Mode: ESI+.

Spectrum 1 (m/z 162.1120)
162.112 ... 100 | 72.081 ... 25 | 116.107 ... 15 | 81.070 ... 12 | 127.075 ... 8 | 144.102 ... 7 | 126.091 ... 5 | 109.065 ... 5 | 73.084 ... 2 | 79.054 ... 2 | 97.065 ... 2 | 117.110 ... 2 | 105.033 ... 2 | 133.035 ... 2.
Ion formula C7H16NO3+; adduct and structure open. (p = 0.99). Observed at 38 s.
Fragment ions: 72.081 C4H10N+ loss of C3H6O3 | 79.054 C6H7+ loss of CH9NO3 | 81.070 C6H9+ loss of CH7NO3 | 97.065 C6H9O+ loss of CH7NO2 | 109.065 C7H9O+ loss of 2 H2O + NH3 | 116.107 C6H14NO+ loss of CH2O2 | 126.091 C7H12NO+ loss of 2 H2O | 127.075 C7H11O2+ loss of H2O + NH3 | 144.102 C7H14NO2+ loss of H2O | 162.112 C7H16NO3+ precursor

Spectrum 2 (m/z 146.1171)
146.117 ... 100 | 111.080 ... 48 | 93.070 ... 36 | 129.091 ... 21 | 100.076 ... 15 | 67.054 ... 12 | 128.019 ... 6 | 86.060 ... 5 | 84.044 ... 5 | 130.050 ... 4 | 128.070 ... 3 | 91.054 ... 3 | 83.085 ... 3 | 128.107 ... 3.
Ion formula C7H16NO2+; adduct and structure open. (p = 1.00). Observed at 38 s.
Fragment ions: 67.054 C5H7+ loss of C2H9NO2 | 83.085 C6H11+ loss of CH5NO2 | 84.044 C4H6NO+ loss of C3H10O | 86.060 C4H8NO+ loss of C3H8O | 93.070 C7H9+ loss of 2 H2O + NH3 | 100.076 C5H10NO+ loss of C2H6O | 111.080 C7H11O+ loss of H2O + NH3 | 128.107 C7H14NO+ loss of H2O | 129.091 C7H13O2+ loss of NH3 | 146.117 C7H16NO2+ precursor

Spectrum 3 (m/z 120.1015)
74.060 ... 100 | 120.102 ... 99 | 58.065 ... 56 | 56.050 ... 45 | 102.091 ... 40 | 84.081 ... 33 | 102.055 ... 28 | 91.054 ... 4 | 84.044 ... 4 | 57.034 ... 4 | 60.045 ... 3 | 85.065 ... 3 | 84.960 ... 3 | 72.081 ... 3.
Ion formula C5H14NO2+; adduct and structure open. (p = 0.99). Observed at 38 s.
Fragment ions: 56.050 C3H6N+ loss of C2H8O2 | 57.034 C3H5O+ loss of C2H9NO | 58.065 C3H8N+ loss of C2H6O2 | 74.060 C3H8NO+ loss of C2H6O | 84.081 C5H10N+ loss of 2 H2O | 102.091 C5H12NO+ loss of H2O | 120.102 C5H14NO2+ precursor

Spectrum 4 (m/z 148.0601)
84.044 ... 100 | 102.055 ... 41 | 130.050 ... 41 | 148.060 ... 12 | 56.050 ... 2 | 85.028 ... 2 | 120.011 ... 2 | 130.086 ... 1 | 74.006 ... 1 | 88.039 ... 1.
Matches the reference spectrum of glutamic acid. Formula C5H9NO4, ion [M+H]+, structure C(CC(N)C(=O)O)C(=O)O. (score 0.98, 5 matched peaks). Observed at 38 s.
Fragment ions: 56.050 C3H6N+ loss of C2H4O4 | 84.044 C4H6NO+ loss of CH2O2 + H2O | 85.028 C4H5O2+ loss of CH5NO2 | 102.055 C4H8NO2+ loss of CH2O2 | 130.050 C5H8NO3+ loss of H2O | 148.060 C5H10NO4+ precursor

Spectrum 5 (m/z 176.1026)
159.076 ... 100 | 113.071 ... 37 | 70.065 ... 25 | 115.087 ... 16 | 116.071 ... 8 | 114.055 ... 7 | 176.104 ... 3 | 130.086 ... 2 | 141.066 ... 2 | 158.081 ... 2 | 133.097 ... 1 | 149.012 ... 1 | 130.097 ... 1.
Citrulline, C6H13N3O3, [M+H]+, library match (level 2). SMILES NC(=O)NCCCC(N)C(=O)O. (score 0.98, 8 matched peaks). Observed at 39 s.
Fragment ions: 70.065 C4H8N+ | 113.071 C5H9N2O+ loss of CH5NO2 | 114.055 C5H8NO2+ loss of CH6N2O | 115.087 C5H11N2O+ loss of CH3NO2 | 116.071 C5H10NO2+ from *CCCC(N)C(=O)O | 133.097 C5H13N2O2+ loss of HNCO | 141.066 C6H9N2O2+ loss of H2O + NH3 | 159.076 C6H11N2O3+ loss of NH3 | 176.104 C6H14N3O3+ precursor

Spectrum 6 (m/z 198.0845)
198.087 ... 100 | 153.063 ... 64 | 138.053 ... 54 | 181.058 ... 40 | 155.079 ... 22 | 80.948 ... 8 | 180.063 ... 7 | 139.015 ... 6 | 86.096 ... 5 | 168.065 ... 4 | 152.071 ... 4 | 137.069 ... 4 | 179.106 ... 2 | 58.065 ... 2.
C6H13N3O3, seen as [M+Na]+. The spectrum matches Citrulline, NC(=O)NCCCC(N)C(=O)O (MSI level 2). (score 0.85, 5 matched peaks). Observed at 40 s.
Fragment ions: 137.069 C5H10N2NaO+ loss of CH3NO2 | 138.053 C5H9NNaO2+ loss of CH4N2O | 153.063 C5H10N2NaO2+ loss of CH3NO | 155.079 C5H12N2NaO2+ loss of HNCO | 181.058 C6H10N2NaO3+ loss of NH3 | 198.087 C6H13N3NaO3+ precursor

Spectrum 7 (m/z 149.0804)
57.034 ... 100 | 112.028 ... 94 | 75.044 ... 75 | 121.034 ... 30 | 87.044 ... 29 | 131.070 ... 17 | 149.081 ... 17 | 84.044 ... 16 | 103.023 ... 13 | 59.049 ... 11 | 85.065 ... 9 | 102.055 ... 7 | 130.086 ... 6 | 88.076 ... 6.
Ion formula C6H13O4+; adduct and structure open. (p = 0.99). Observed at 43 s.
Fragment ions: 57.034 C3H5O+ loss of C3H8O3 | 59.049 C3H7O+ loss of C3H6O3 | 75.044 C3H7O2+ loss of C3H6O2 | 85.065 C5H9O+ loss of CH2O2 + H2O | 87.044 C4H7O2+ loss of C2H6O2 | 131.070 C6H11O3+ loss of H2O | 149.081 C6H13O4+ precursor

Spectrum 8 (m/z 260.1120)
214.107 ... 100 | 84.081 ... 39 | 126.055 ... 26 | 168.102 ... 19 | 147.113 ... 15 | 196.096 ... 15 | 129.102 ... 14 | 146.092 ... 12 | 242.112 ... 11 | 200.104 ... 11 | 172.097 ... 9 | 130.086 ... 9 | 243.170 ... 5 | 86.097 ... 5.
C11H18NO6+; most likely C11H17NO6 as [M+H]+. No structure assigned. (p = 0.97). Observed at 43 s.
Fragment ions: 84.081 C5H10N+ | 86.097 C5H12N+ | 126.055 C6H8NO2+ | 130.086 C6H12NO2+ | 168.102 C9H14NO2+ loss of C2H4O4 | 172.097 C8H14NO3+ loss of C3H4O3 | 196.096 C10H14NO3+ loss of CH2O2 + H2O | 214.107 C10H16NO4+ loss of CH2O2

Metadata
Species: Gorilla gorilla
MS platform: Q Exactive
This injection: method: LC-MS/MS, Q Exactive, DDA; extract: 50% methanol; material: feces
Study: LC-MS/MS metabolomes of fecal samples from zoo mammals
